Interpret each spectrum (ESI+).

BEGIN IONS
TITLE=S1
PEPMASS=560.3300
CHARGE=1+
81.0701 6 C6H9+
87.0443 7 C4H7O2+
89.0598 12 C4H9O2+
99.0442 6 C5H7O2+
99.0806 11 C6H11O+
117.0548 100 C5H9O3+
133.0861 6
143.1069 8 C8H15O2+
161.0812 9 C7H13O4+
187.1331 11 C10H19O3+
END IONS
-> Ion C24H50NO13+, likely [M+NH4]+ of C24H46O13; structure open. Likely class: Carboxylic acids and derivatives. It comes off at 7.0 min.

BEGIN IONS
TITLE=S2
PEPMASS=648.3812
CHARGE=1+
81.0702 10 C6H9+
87.0442 11 C4H7O2+
89.0598 46 C4H9O2+
99.0442 8 C5H7O2+
99.0804 7 C6H11O+
117.0547 100 C5H9O3+
133.0861 39
161.0815 8 C7H13O4+
171.1019 12 C9H15O3+
177.1124 8 C8H17O4+
END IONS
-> Ion C28H58NO15+, likely [M+NH4]+ of C28H54O15; structure open. Likely class: Carboxylic acids and derivatives. It comes off at 7.2 min.

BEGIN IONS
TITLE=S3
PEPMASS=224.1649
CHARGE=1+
124.0759 1
136.0758 2
150.0906 3 C9H12NO+ (C4H10O lost)
152.1070 3 C9H14NO+ (C4H8O lost)
163.0994 3
164.1070 19 C10H14NO+ (C3H8O lost)
178.1226 4 C11H16NO+ (C2H6O lost)
178.1591 2
206.1542 61 C13H20NO+ (H2O lost)
224.1649 100 precursor
END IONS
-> Ion formula C13H22NO2+; adduct and structure open. It comes off at 8.0 min.

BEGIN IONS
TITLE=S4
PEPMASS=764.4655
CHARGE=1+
87.0442 100 C4H7O2+
89.0599 41 C4H9O2+
99.0441 44 C5H7O2+
99.0805 13 C6H11O+
117.0547 19 C5H9O3+
131.0704 56 C6H11O3+
133.0861 27
161.0810 6 C7H13O4+
175.0968 14 C8H15O4+
177.1122 6 C8H17O4+
END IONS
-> Ion C34H70NO17+, likely [M+NH4]+ of C34H66O17; structure open. It comes off at 7.7 min.
Chance of each structure for C34H66O17 [M+NH4]+: COC(=O)CCOCCOCCOCCOCCOCCOCCOCCOCCOCCOCCOCCOCCOCC(=O)OC(C)(C)C, p=16% | C=COCCOCCOCCOCCOCCOCCOCCOCCOCCOCCOCCOCCOCCOCCOCCC(=O)OC (in silico), p=7% | not listed, p=77%

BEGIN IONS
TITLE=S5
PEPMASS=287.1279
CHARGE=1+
147.0442 56 C9H7O2+ (C8H12O2 lost)
149.0600 16 C9H9O2+ (C8H10O2 lost)
173.0599 4 C11H9O2+ (C6H10O2 lost)
195.1172 4 C15H15+ (C2H4O4 lost)
207.1171 4 C16H15+ (CH4O4 lost)
208.0887 9
223.1122 100 C16H15O+ (CH2O2 + H2O lost)
241.1226 19 C16H17O2+ (CH2O2 lost)
269.1174 7 C17H17O3+ (H2O lost)
287.1276 19 precursor
END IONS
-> Ion formula C17H19O4+; adduct and structure open. It comes off at 8.1 min.

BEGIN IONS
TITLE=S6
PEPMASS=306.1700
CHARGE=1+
93.0700 50 C7H9+
95.0856 25 C7H11+
105.0700 24 C8H9+
149.0601 18 C9H9O2+ (C8H15NO2 lost)
151.0755 66 C9H11O2+ (C8H13NO2 lost)
197.1324 22 C15H17+ (C2H7NO4 lost)
225.1278 55 C16H17O+ (CH7NO3 lost)
243.1384 55 C16H19O2+ (CH5NO2 lost)
271.1329 100 C17H19O3+ (H2O + NH3 lost)
289.1434 99 C17H21O4+ (NH3 lost)
END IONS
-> Ion C17H24NO4+, likely [M+NH4]+ of C17H20O4; structure open. It comes off at 8.1 min.

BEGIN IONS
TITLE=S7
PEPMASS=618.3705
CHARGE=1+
87.0442 62 C4H7O2+
89.0598 36 C4H9O2+
99.0442 24 C5H7O2+
99.0806 18 C6H11O+
103.0755 7 C5H11O2+
117.0548 100 C5H9O3+
131.0705 43 C6H11O3+
133.0861 19
161.0812 12 C7H13O4+
175.0966 12 C8H15O4+
END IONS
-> Ion C27H56NO14+, likely [M+NH4]+ of C27H52O14; structure open. It comes off at 7.2 min.

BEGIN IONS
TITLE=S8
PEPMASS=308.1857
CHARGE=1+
76.0760 7
93.0700 8 C7H9+
107.0857 5 C8H11+
151.0756 18 C9H11O2+ (C8H15NO2 lost)
153.0912 44 C9H13O2+ (C8H13NO2 lost)
199.1484 5 C15H19+ (C2H7NO4 lost)
227.1436 23 C16H19O+ (CH7NO3 lost)
245.1539 51 C16H21O2+ (CH5NO2 lost)
273.1487 27 C17H21O3+ (H2O + NH3 lost)
291.1591 100 C17H23O4+ (NH3 lost)
END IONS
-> Ion formula C17H26NO4+; adduct and structure open. It comes off at 8.2 min.

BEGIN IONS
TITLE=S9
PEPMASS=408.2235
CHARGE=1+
83.0494 54 C5H7O+
87.0443 33 C4H7O2+
101.0598 100 C5H9O2+
119.0705 38 C5H11O3+
155.0704 38 C8H11O3+
169.0868 23 C9H13O3+
173.0815 26 C8H13O4+
205.1071 25 C9H17O5+
373.2064 23
391.1707 28
END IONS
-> Ion C18H34NO9+, likely [M+NH4]+ of C18H30O9; structure open. Likely class: Carboxylic acids and derivatives. It comes off at 8.3 min.

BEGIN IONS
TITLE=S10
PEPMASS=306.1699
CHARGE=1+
93.0700 13 C7H9+
105.0700 10 C8H9+
151.0755 9 C9H11O2+ (C8H13NO2 lost)
197.1327 23 C15H17+ (C2H7NO4 lost)
207.1172 14 C16H15+ (CH9NO4 lost)
225.1278 54 C16H17O+ (CH7NO3 lost)
243.1382 36 C16H19O2+ (CH5NO2 lost)
271.1330 79 C17H19O3+ (H2O + NH3 lost)
289.1435 100 C17H21O4+ (NH3 lost)
306.1685 11 precursor
END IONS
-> Ion C17H24NO4+, likely [M+NH4]+ of C17H20O4; structure open. It comes off at 7.3 min.

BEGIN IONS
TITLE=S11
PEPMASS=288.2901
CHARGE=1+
85.1015 3 C6H13+
88.0759 9 C4H10NO+
102.0915 2 C5H12NO+ (C12H26O lost)
106.0865 22 C4H12NO2+ (C13H26 lost)
120.1021 3 C5H14NO2+ (C12H24 lost)
148.0476 1
224.1154 3
239.1281 2
270.2218 8
288.2905 100 precursor
END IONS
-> Ion formula C17H38NO2+; adduct and structure open. It comes off at 8.8 min.
Chance of each structure for C17H34O2 [M+NH4]+: Methyl hexadecanoate, CCCCCCCCCCCCCCCC(=O)OC, p=30% | FA 17:0, CCCCCCCCCCCCCCCCC(=O)O, p=30% | not listed, p=40%

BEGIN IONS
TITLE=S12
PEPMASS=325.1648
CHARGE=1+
127.0755 19 C7H11O2+ (C10H14O4 lost)
137.0599 88 C8H9O2+ (C9H16O4 lost)
167.0706 39 C9H11O3+ (C8H14O3 lost)
177.0912 24 C11H13O2+ (C6H12O4 lost)
205.1226 51 C13H17O2+ (C4H8O4 lost)
215.1070 19 C14H15O2+ (C3H10O4 lost)
233.1175 100 C14H17O3+ (C3H8O3 lost)
251.1279 42 C14H19O4+ (C3H6O2 lost)
257.1174 26 C16H17O3+ (CH8O3 lost)
275.1279 26 C16H19O4+ (CH6O2 lost)
END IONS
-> Ion C17H25O6+, likely [M+H]+ of C17H24O6; structure open. It comes off at 8.1 min.

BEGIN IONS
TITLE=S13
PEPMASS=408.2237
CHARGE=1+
83.0494 100 C5H7O+
87.0442 75 C4H7O2+
101.0599 90 C5H9O2+
115.0755 52 C6H11O2+
119.0704 28 C5H11O3+
155.0705 61 C8H11O3+
169.0861 40 C9H13O3+
173.0812 28 C8H13O4+
187.0967 21 C9H15O4+
219.1229 22 C10H19O5+ (C8H15NO4 lost)
END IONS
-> Ion C18H34NO9+, likely [M+NH4]+ of C18H30O9; structure open. Likely class: Carboxylic acids and derivatives. It comes off at 8.2 min.

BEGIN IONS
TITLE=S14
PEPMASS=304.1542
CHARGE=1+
147.0441 19 C9H7O2+ (C8H15NO2 lost)
149.0598 13 C9H9O2+ (C8H13NO2 lost)
197.1326 18 C15H17+ (C2H5NO4 lost)
208.0884 6
223.1121 100 C16H15O+ (CH7NO3 lost)
225.1277 50 C16H17O+ (CH5NO3 lost)
241.1225 34 C16H17O2+ (CH5NO2 lost)
269.1172 74 C17H17O3+ (H2O + NH3 lost)
287.1277 69 C17H19O4+ (NH3 lost)
304.1527 5 precursor
END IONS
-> Ion C17H22NO4+, likely [M+NH4]+ of C17H18O4; structure open. It comes off at 7.4 min.

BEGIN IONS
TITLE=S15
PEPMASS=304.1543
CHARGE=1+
147.0441 100 C9H7O2+ (C8H15NO2 lost)
149.0597 9 C9H9O2+ (C8H13NO2 lost)
173.0597 4 C11H9O2+ (C6H13NO2 lost)
223.1119 45 C16H15O+ (CH7NO3 lost)
241.1224 45 C16H17O2+ (CH5NO2 lost)
269.1171 15 C17H17O3+ (H2O + NH3 lost)
287.1276 70 C17H19O4+ (NH3 lost)
END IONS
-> Ion C17H22NO4+, likely [M+NH4]+ of C17H18O4; structure open. It comes off at 8.3 min.

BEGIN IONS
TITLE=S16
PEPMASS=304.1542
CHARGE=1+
147.0441 62 C9H7O2+ (C8H15NO2 lost)
149.0598 12 C9H9O2+ (C8H13NO2 lost)
197.1324 13 C15H17+ (C2H5NO4 lost)
208.0883 6
223.1119 100 C16H15O+ (CH7NO3 lost)
241.1224 50 C16H17O2+ (CH5NO2 lost)
251.1066 7 C17H15O2+ (2 H2O + NH3 lost)
269.1171 83 C17H17O3+ (H2O + NH3 lost)
287.1275 93 C17H19O4+ (NH3 lost)
304.1537 6 precursor
END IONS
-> Ion C17H22NO4+, likely [M+NH4]+ of C17H18O4; structure open. It comes off at 7.6 min.

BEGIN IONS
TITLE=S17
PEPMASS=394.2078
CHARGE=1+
83.0493 16 C5H7O+
101.0598 12 C5H9O2+
111.0442 96 C6H7O2+
115.0755 33 C6H11O2+
129.0547 35 C6H9O3+
143.0704 40 C7H11O3+
161.0811 26 C7H13O4+
185.0811 29 C9H13O4+
217.1074 87 C10H17O5+ (C7H15NO4 lost)
359.1709 100 C17H27O8+ (H2O + NH3 lost)
END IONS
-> Ion C17H32NO9+, likely [M+NH4]+ of C17H28O9; structure open. It comes off at 7.3 min.

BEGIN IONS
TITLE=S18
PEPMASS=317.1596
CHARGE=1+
101.0234 8 C4H5O3+
129.0183 100 C5H5O4+ (C10H20O3 lost)
139.0027 24
143.0340 68 C6H7O4+ (C9H18O3 lost)
157.0134 26 C6H5O5+ (C9H20O2 lost)
171.0290 32 C7H7O5+ (C8H18O2 lost)
183.0654 39 C9H11O4+ (C6H14O3 lost)
185.0811 55 C9H13O4+ (C6H12O3 lost)
215.0914 9 C10H15O5+ (C5H10O2 lost)
217.1072 9 C10H17O5+ (C5H8O2 lost)
END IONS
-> Ion formula C15H25O7+; adduct and structure open. Likely class: Carboxylic acids and derivatives. It comes off at 6.9 min.

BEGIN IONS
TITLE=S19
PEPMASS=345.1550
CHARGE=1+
115.0754 3
129.0183 100 C5H5O4+
139.0027 16
147.0290 4
157.0134 37 C6H5O5+ (C10H20O3 lost)
183.0654 22 C9H11O4+ (C7H14O4 lost)
185.0810 34 C9H13O4+ (C7H12O4 lost)
213.0759 4
217.0345 7 C8H9O7+ (C8H16O lost)
257.1375 4
END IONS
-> Ion formula C16H25O8+; adduct and structure open. It comes off at 7.1 min.

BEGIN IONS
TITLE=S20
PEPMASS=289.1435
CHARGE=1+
93.0700 65 C7H9+ (C10H12O4 lost)
105.0701 60 C8H9+ (C9H12O4 lost)
149.0601 40 C9H9O2+ (C8H12O2 lost)
151.0757 76 C9H11O2+ (C8H10O2 lost)
197.1328 38 C15H17+ (C2H4O4 lost)
207.1176 31 C16H15+ (CH6O4 lost)
225.1281 100 C16H17O+ (CH2O2 + H2O lost)
243.1382 75 C16H19O2+ (CH2O2 lost)
271.1331 31 C17H19O3+ (H2O lost)
289.1432 76 precursor
END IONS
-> Ion formula C17H21O4+; adduct and structure open. It comes off at 7.9 min.

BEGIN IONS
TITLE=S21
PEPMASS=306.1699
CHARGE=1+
93.0699 12 C7H9+
147.0441 7 C9H7O2+ (C8H17NO2 lost)
151.0755 10 C9H11O2+ (C8H13NO2 lost)
197.1326 9 C15H17+ (C2H7NO4 lost)
207.1171 9 C16H15+ (CH9NO4 lost)
215.1433 8 C15H19O+ (C2H5NO3 lost)
225.1277 35 C16H17O+ (CH7NO3 lost)
243.1381 28 C16H19O2+ (CH5NO2 lost)
271.1329 32 C17H19O3+ (H2O + NH3 lost)
289.1433 100 C17H21O4+ (NH3 lost)
END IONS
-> Ion C17H24NO4+, likely [M+NH4]+ of C17H20O4; structure open. It comes off at 7.1 min.

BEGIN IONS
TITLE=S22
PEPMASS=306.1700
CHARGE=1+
93.0700 42 C7H9+
105.0700 23 C8H9+
121.0649 17 C8H9O+ (C9H15NO3 lost)
151.0756 31 C9H11O2+ (C8H13NO2 lost)
179.0705 11 C10H11O3+ (C7H13NO lost)
197.1327 11 C15H17+ (C2H7NO4 lost)
225.1278 32 C16H17O+ (CH7NO3 lost)
243.1382 34 C16H19O2+ (CH5NO2 lost)
271.1330 48 C17H19O3+ (H2O + NH3 lost)
289.1434 100 C17H21O4+ (NH3 lost)
END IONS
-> Ion C17H24NO4+, likely [M+NH4]+ of C17H20O4; structure open. It comes off at 7.9 min.

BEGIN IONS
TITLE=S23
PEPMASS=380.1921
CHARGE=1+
115.0755 100 C6H11O2+
129.0183 48 C5H5O4+
139.0027 6
157.0134 17 C6H5O5+
183.0655 4 C9H11O4+ (C7H19NO5 lost)
185.0810 17 C9H13O4+ (C7H17NO5 lost)
203.0914 3
217.0347 9
257.1381 4
285.1326 4 C14H21O6+ (C2H9NO3 lost)
END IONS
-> Ion C16H30NO9+, likely [M+NH4]+ of C16H26O9; structure open. It comes off at 7.0 min.

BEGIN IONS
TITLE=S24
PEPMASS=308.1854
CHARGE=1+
93.0700 9 C7H9+
151.0756 12 C9H11O2+ (C8H15NO2 lost)
153.0912 30 C9H13O2+ (C8H13NO2 lost)
157.1225 6 C9H17O2+ (C8H9NO2 lost)
217.1590 9 C15H21O+ (C2H5NO3 lost)
227.1435 14 C16H19O+ (CH7NO3 lost)
245.1538 34 C16H21O2+ (CH5NO2 lost)
273.1486 39 C17H21O3+ (H2O + NH3 lost)
291.1591 100 C17H23O4+ (NH3 lost)
308.1895 7 precursor
END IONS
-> Ion C17H26NO4+, likely [M+NH4]+ of C17H22O4; structure open. It comes off at 7.4 min.

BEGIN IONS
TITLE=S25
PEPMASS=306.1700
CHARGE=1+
93.0699 10 C7H9+
105.0700 8 C8H9+
151.0756 8 C9H11O2+ (C8H13NO2 lost)
197.1327 9 C15H17+ (C2H7NO4 lost)
207.1172 10 C16H15+ (CH9NO4 lost)
215.1434 8 C15H19O+ (C2H5NO3 lost)
225.1279 37 C16H17O+ (CH7NO3 lost)
243.1382 32 C16H19O2+ (CH5NO2 lost)
271.1330 27 C17H19O3+ (H2O + NH3 lost)
289.1435 100 C17H21O4+ (NH3 lost)
END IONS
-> Ion C17H24NO4+, likely [M+NH4]+ of C17H20O4; structure open. It comes off at 7.2 min.

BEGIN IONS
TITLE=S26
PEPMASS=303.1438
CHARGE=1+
111.0077 3
129.0183 100 C5H5O4+ (C9H18O3 lost)
139.0027 10
147.0290 11 C5H7O5+ (C9H16O2 lost)
157.0134 26 C6H5O5+ (C8H18O2 lost)
183.0655 36 C9H11O4+ (C5H12O3 lost)
185.0811 33 C9H13O4+ (C5H10O3 lost)
201.0758 7 C9H13O5+ (C5H10O2 lost)
203.0913 6 C9H15O5+ (C5H8O2 lost)
213.0758 3
END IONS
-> Ion formula C14H23O7+; adduct and structure open. It comes off at 7.1 min.

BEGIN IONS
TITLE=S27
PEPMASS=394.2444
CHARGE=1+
111.0078 2
129.0184 100 C5H5O4+
139.0028 3
147.0290 3
157.0135 7 C6H5O5+
185.0812 93 C9H13O4+
203.0917 16 C9H15O5+ (C9H21NO3 lost)
259.1544 17 C13H23O5+ (C5H13NO3 lost)
305.1595 3
END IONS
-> Ion C18H36NO8+, likely [M+NH4]+ of C18H32O8; structure open. Likely class: Carboxylic acids and derivatives. It comes off at 9.3 min.

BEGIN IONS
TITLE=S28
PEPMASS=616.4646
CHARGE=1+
89.0600 16 C4H9O2+
97.0651 4 C6H9O+
99.0807 6 C6H11O+
101.0962 6 C6H13O+
115.0756 17 C6H11O2+
117.0912 100 C6H13O2+
133.0862 11
175.1333 40 C9H19O3+
233.1755 16 C12H25O4+
447.3474 10
END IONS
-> PPG (10), CC(O)COC(C)COC(C)COC(C)COC(C)COC(C)COC(C)COC(C)COC(C)COC(C)CO or a close isomer (C30H62O11, [M+NH4]+). Likely class: Organooxygen compounds. It comes off at 9.2 min.
Chance of each structure for C30H62O11 [M+NH4]+: PPG (10), CC(O)COC(C)COC(C)COC(C)COC(C)COC(C)COC(C)COC(C)COC(C)COC(C)CO, p=47% | CC(O)COC(C)COC(C)COC(C)COC(C)COCC(C)OCC(C)OCC(C)OCC(C)OCC(C)O, p=10% | not listed, p=43%

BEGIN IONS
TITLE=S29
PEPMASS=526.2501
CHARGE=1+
127.0392 8 C6H7O3+
129.0184 100 C5H5O4+
139.0027 21
157.0134 49 C6H5O5+
185.0811 76 C9H13O4+
187.0602 8 C8H11O5+
213.0758 12 C10H13O5+
217.0347 15 C8H9O7+
259.1540 19 C13H23O5+
273.0968 9 C12H17O7+
END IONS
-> Ion C22H40NO13+, likely [M+NH4]+ of C22H36O13; structure open. It comes off at 8.0 min.

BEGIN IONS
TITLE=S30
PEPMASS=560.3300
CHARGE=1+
87.0443 5 C4H7O2+
89.0599 16 C4H9O2+
99.0442 3
99.0806 10 C6H11O+
102.0677 2
117.0548 100 C5H9O3+
133.0861 9
161.0812 11 C7H13O4+
177.1125 3
267.1435 2
END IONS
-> Ion C24H50NO13+, likely [M+NH4]+ of C24H46O13; structure open. Likely class: Carboxylic acids and derivatives. It comes off at 6.8 min.

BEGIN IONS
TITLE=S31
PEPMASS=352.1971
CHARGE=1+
101.0234 7 C4H5O3+
129.0183 100 C5H5O4+
143.0340 75 C6H7O4+
157.0133 10 C6H5O5+ (C9H25NO3 lost)
171.0289 15 C7H7O5+ (C8H23NO3 lost)
183.0654 27 C9H11O4+ (C6H19NO4 lost)
185.0810 92 C9H13O4+ (C6H17NO4 lost)
215.0914 12
217.1073 27 C10H17O5+ (C5H13NO3 lost)
317.1601 37 C15H25O7+ (H2O + NH3 lost)
END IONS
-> Ion C15H30NO8+, likely [M+NH4]+ of C15H26O8; structure open. Likely class: Carboxylic acids and derivatives. It comes off at 6.9 min.

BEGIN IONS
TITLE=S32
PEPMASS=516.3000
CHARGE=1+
81.0701 9 C6H9+
87.0442 8 C4H7O2+
89.0598 12
99.0442 7 C5H7O2+
99.0805 13 C6H11O+
117.0547 100 C5H9O3+
133.0861 5
143.1066 6 C8H15O2+
161.0811 9 C7H13O4+
187.1330 13 C10H19O3+
END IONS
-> Ion formula probably C26H46NO7S+. It comes off at 6.9 min.

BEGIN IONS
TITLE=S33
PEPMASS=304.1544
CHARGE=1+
147.0442 49 C9H7O2+ (C8H15NO2 lost)
149.0599 39 C9H9O2+ (C8H13NO2 lost)
173.0599 3
207.1171 6 C16H15+ (CH7NO4 lost)
208.0884 4
223.1121 100 C16H15O+ (CH7NO3 lost)
241.1225 43 C16H17O2+ (CH5NO2 lost)
269.1172 19 C17H17O3+ (H2O + NH3 lost)
287.1277 65 C17H19O4+ (NH3 lost)
304.1541 3 precursor
END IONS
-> Ion C17H22NO4+, likely [M+NH4]+ of C17H18O4; structure open. It comes off at 8.2 min.

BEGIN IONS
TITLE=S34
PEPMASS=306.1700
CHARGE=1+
93.0700 14 C7H9+
105.0700 6 C8H9+
147.0442 6 C9H7O2+ (C8H17NO2 lost)
151.0755 22 C9H11O2+ (C8H13NO2 lost)
197.1326 6 C15H17+ (C2H7NO4 lost)
207.1172 8 C16H15+ (CH9NO4 lost)
225.1277 24 C16H17O+ (CH7NO3 lost)
243.1381 27 C16H19O2+ (CH5NO2 lost)
271.1329 10 C17H19O3+ (H2O + NH3 lost)
289.1434 100 C17H21O4+ (NH3 lost)
END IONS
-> Ion C17H24NO4+, likely [M+NH4]+ of C17H20O4; structure open. It comes off at 7.7 min.

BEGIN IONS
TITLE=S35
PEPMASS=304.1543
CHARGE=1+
147.0442 23 C9H7O2+ (C8H15NO2 lost)
149.0599 14 C9H9O2+ (C8H13NO2 lost)
197.1326 12 C15H17+ (C2H5NO4 lost)
208.0885 5
223.1121 100 C16H15O+ (CH7NO3 lost)
225.1276 43 C16H17O+ (CH5NO3 lost)
241.1226 29 C16H17O2+ (CH5NO2 lost)
269.1172 58 C17H17O3+ (H2O + NH3 lost)
287.1277 88 C17H19O4+ (NH3 lost)
304.1525 5 precursor
END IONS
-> Ion C17H22NO4+, likely [M+NH4]+ of C17H18O4; structure open. It comes off at 7.2 min.

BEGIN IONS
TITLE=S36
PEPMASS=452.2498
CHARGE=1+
115.0755 100 C6H11O2+
129.0184 17 C5H5O4+
139.0028 6
157.0135 22 C6H5O5+
183.0657 4
185.0811 10 C9H13O4+
211.0603 4 C10H11O5+
213.0760 4
285.1332 18
357.1965 4
END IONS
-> Ion C20H38NO10+, likely [M+NH4]+ of C20H34O10; structure open. Likely class: Carboxylic acids and derivatives. It comes off at 7.9 min.

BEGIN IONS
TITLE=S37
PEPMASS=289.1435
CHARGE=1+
93.0700 27 C7H9+ (C10H12O4 lost)
149.0599 100 C9H9O2+ (C8H12O2 lost)
151.0756 40 C9H11O2+ (C8H10O2 lost)
197.1326 15 C15H17+ (C2H4O4 lost)
215.1434 24 C15H19O+ (C2H2O3 lost)
221.1540 18
225.1279 40 C16H17O+ (CH2O2 + H2O lost)
243.1382 49 C16H19O2+ (CH2O2 lost)
271.1330 74 C17H19O3+ (H2O lost)
289.1430 43 precursor
END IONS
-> Ion formula C17H21O4+; adduct and structure open. It comes off at 7.6 min.

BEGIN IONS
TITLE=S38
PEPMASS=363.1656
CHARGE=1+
111.0078 3
115.0755 100 C6H11O2+
129.0183 65 C5H5O4+
139.0027 9
157.0134 18 C6H5O5+
183.0654 4
185.0810 16 C9H13O4+ (C7H14O5 lost)
203.0914 2
217.0346 5 C8H9O7+ (C8H18O2 lost)
END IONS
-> Ion formula C16H27O9+; adduct and structure open. Likely class: Carboxylic acids and derivatives. It comes off at 7.0 min.

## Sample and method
Source given for the study: environmental samples
Mass spectrometer: Q Exactive
Extract: solid-phase extraction (PPL)
Material: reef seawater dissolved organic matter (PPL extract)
Setting: coral reef, Moorea
Study: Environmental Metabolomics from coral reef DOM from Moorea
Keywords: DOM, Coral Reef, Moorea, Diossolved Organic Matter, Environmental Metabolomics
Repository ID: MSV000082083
